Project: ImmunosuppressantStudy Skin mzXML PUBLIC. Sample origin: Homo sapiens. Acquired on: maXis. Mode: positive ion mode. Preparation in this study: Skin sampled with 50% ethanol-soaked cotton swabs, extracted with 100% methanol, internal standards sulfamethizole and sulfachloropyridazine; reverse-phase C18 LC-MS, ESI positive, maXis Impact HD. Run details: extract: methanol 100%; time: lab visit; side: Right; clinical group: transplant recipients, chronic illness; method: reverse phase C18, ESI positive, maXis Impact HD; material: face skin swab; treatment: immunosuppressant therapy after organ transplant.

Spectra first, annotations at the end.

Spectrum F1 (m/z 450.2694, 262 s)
strong (>30%): 227.129 [C12H19O4+] 245.141 [C15H19NO2+•]
medium (5-30%): 94.075 97.101 [C7H13+] 98.106 107.086 [C8H11+] 123.081 [C8H11O+] 125.096 [C8H13O+] 126.099 135.082 143.106 [C8H15O2+] 171.101 [C9H15O3+] 189.113 [C9H17O4+] 193.125 228.134 249.107 249.150 268.133 307.155 362.188 397.223 [C21H33O7+ loss of 2 H2O + NH3] 415.234 [C21H35O8+ loss of H2O + NH3] 416.238 448.285
weak (<5%): 94.042 137.091 151.110 193.092 203.129 [C10H19O4+] 241.140 248.087 293.114 308.151 351.224 397.121 398.224
Spectrum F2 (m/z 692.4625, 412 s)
strong (>30%): 692.461 [C39H67NO7P+ (precursor)]
medium (5-30%): 80.057 82.947 95.074 121.063 125.094 135.118 [C10H15+] 139.113 [C9H15O+] 147.122 175.155 184.075 [C12H10NO+] 189.112 [C9H17O4+] 207.139 [C13H19O2+] 221.110 228.130 265.199 283.259 284.265 309.279 311.295 [C20H39O2+] 323.183 351.210 353.205 361.237 [C22H33O4+] 390.276 [C20H41NO4P+] 423.328 [C29H43O2+] 451.312 463.239 469.261 [C24H40NO6P+•] 533.336 [C31H50O5P+] 537.278 582.091 675.408 676.448 [C39H65O7P+•] 689.419 690.444
Spectrum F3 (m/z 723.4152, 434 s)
strong (>30%): 232.077 [C16H10NO+] 250.087 [C16H12NO2+]
medium (5-30%): 233.079 251.090
weak (<5%): 204.080 234.083 252.095 268.096 363.286 721.450
Spectrum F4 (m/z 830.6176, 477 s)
strong (>30%): 227.201 [C14H27O2+] 311.295 [C20H39O2+]
medium (5-30%): 133.086 [C6H13O3+] 171.139 [C10H19O2+] 228.205 312.298
weak (<5%): 172.142 177.111 [C8H17O4+] 283.264 313.299 355.318 830.616 [C42H88NO14+ (precursor)]
Spectrum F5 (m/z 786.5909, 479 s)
strong (>30%): 171.138 [C10H19O2+] 227.201 [C14H27O2+] 311.295 [C20H39O2+]
medium (5-30%): 133.088 172.142 228.204 309.279 312.298 784.575
weak (<5%): 177.112 [C8H17O4+] 199.170 [C12H23O2+] 215.165 310.284 313.302 355.318 443.370 786.592 [C40H84NO13+ (precursor)]
Spectrum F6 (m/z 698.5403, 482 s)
strong (>30%): 311.295 [C20H39O2+]
medium (5-30%): 171.138 [C10H19O2+] 199.169 [C12H23O2+] 227.201 [C14H27O2+] 312.298
weak (<5%): 133.086 172.141 177.113 200.174 227.129 228.204 309.280 313.303 401.230 696.522
Spectrum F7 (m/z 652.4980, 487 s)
strong (>30%): 171.139 [C10H19O2+] 227.201 [C14H27O2+]
medium (5-30%): 172.140 228.204 650.433
weak (<5%): 95.085 125.103 127.112 227.128 229.206 309.278 311.294 649.422
Spectrum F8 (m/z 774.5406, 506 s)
strong (>30%): 774.540 [C45H77NO7P+ (precursor)]
medium (5-30%): 227.203 255.232 [C16H31O2+] 311.294 [C20H39O2+] 771.534 772.517
weak (<5%): 153.092 [C9H13O2+] 173.132 [C13H17+] 177.112 184.074 [C5H15NO4P+] 199.169 [C12H23O2+] 200.175 201.176 228.205 256.231 277.212 283.263 [C18H35O2+] 285.009 299.063 309.276 318.180 355.071 [C19H16O5P+] 371.101 403.210 403.243 [C31H31+] 417.223 [C31H29O+] 431.239 445.247 471.253 [C24H40O7P+] 517.280 532.366 533.379 [C32H54O4P+] 616.452 [C37H63NO4P+] 689.508 729.532 771.830
Spectrum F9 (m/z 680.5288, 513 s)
strong (>30%): 171.139 [C10H19O2+] 227.201 [C14H27O2+] 255.232 [C16H31O2+]
medium (5-30%): 172.142 193.123 [C12H17O2+] 199.169 [C12H23O2+] 215.163 228.206 256.235 263.165 [C16H23O3+] 311.291 339.327 [C22H43O2+] 401.225 677.454 678.462
weak (<5%): 96.088 109.069 109.103 110.105 155.106 171.103 [C9H15O3+] 172.108 194.126 211.102 217.119 227.127 [C12H19O4+] 257.239 283.258 284.267 309.283 340.328 399.237 495.256 507.367 645.471 680.537 [C36H74NO10+ (precursor)]
Spectrum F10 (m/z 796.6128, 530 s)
strong (>30%): 227.201 [C14H27O2+]
medium (5-30%): 171.139 [C10H19O2+] 199.170 [C12H23O2+] 228.205 255.232 [C16H31O2+] 283.264 [C18H35O2+] 309.279 311.294 [C20H39O2+] 796.615 [C42H86NO12+ (precursor)]
weak (<5%): 229.207 256.236 284.267 310.282 312.299
Spectrum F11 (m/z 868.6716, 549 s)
strong (>30%): 227.201 [C14H27O2+] 255.233 [C16H31O2+]
medium (5-30%): 199.170 [C12H23O2+] 228.205 256.236 283.264 [C18H35O2+] 868.670 [C46H94NO13+ (precursor)]
weak (<5%): 299.259

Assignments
F1 (450.2694): The ion is C21H40NO9+.
F2 (692.4625): Precursor ion composition C39H67NO7P+; no structure assigned.
F3 (723.4152): The ion is C48H55N2O4+. Class: Benzene and substituted derivatives.
Structure candidates for C24H27NO2 [2M+H]+, most likely first: 30% Octocrylene, CCCCC(CC)COC(=O)C(C#N)=C(c1ccccc1)c1ccccc1; 6% 2-ethylhexyl 2-isocyano-3,3-diphenylprop-2-enoate, [C-]#[N+]C(C(=O)OCC(CC)CCCC)=C(c1ccccc1)c1ccccc1; 5% octan-2-yl 2-cyano-3,3-diphenylprop-2-enoate, CCCCCCC(C)OC(=O)C(C#N)=C(c1ccccc1)c1ccccc1; 3% octyl 2-cyano-3,3-diphenylprop-2-enoate, CCCCCCCCOC(=O)C(C#N)=C(c1ccccc1)c1ccccc1; 56% not listed
F4 (830.6176): Likely formula C42H84O14 ([M+NH4]+, ion C42H88NO14+). (p = 0.94).
Structure candidates for C42H84O14 [M+NH4]+, most likely first: 49% CCCCCCCCCCCCCCCCCC(=O)OCCOCCOCCOCCOCCOCCOCCOCCOCCOCCOCCOCCO; 3% CC(CCC(C(=O)OCCOCCOCCOCCOCCOCCOCCOCCOCCOCCOCCOCCO)C(C)CC(C)(C)C)CC(C)(C)C; 48% not listed
F5 (786.5909): Likely formula C40H80O13 ([M+NH4]+, ion C40H84NO13+).
Structure candidates for C40H80O13 [M+NH4]+, most likely first: 50% CCCCCCCCCCCCCCCCCC(=O)OCCOCCOCCOCCOCCOCCOCCOCCOCCOCCOCCO; 3% CC(C)CCCCCCCCCCCCCCC(=O)OCCOCCOCCOCCOCCOCCOCCOCCOCCOCCOCCO (in silico); 47% not listed
F6 (698.5403): Likely formula C36H72O11 ([M+NH4]+, ion C36H76NO11+). Class: Fatty Acyls.
Structure candidates for C36H72O11 [M+NH4]+, most likely first: 48% CCCCCCCCCCCCCCCCCC(=O)OCCOCCOCCOCCOCCOCCOCCOCCOCCO; 52% not listed
F7 (652.4980): Likely formula C34H66O10 ([M+NH4]+, ion C34H70NO10+). Class: Fatty Acyls. (p = 0.93).
Structure candidates for C34H66O10 [M+NH4]+, most likely first: 53% CCCCCCCCCCCC(=O)OCCOCCOCCOCCOCCOCCOCCOC(=O)CCCCCCC; 21% CCCCCCCCCCCC(=O)OCCOCCOCCOCCOCCOCCOCCOC(=O)C(CC)CCCC; 26% not listed
F8 (774.5406): Level 4: C45H77NO7P+.
F9 (680.5288): Likely formula C36H70O10 ([M+NH4]+, ion C36H74NO10+).
Structure candidates for C36H70O10 [M+NH4]+, most likely first: 20% CCCCCCCCCCCCCC(=O)OCCOCCOCCOCCOCCOCCOCCOC(=O)CCCCCCC (in silico); 80% not listed
F10 (796.6128): Likely formula C42H82O12 ([M+NH4]+, ion C42H86NO12+).
Structure candidates for C42H82O12 [M+NH4]+, most likely first: 44% CCCCCCCCCCCC(=O)OCCOCCOCCOCCOCCOCCOCCOCCOCCOC(=O)CCCCCCCCCCC; 6% CCCCCCCCCCCCCC(=O)OCCOCCOCCOCCOCCOCCOCCOCCOCCOC(=O)CCCCCCCCC (in silico); 50% not listed
F11 (868.6716): Likely formula C46H90O13 ([M+NH4]+, ion C46H94NO13+).
Structure candidates for C46H90O13 [M+NH4]+, most likely first: 22% CCCCCCCCCCCCCC(=O)OCCOCCOCCOCCOCCOCCOCCOCCOCCOCCOC(=O)CCCCCCCCCCC (in silico); 78% not listed
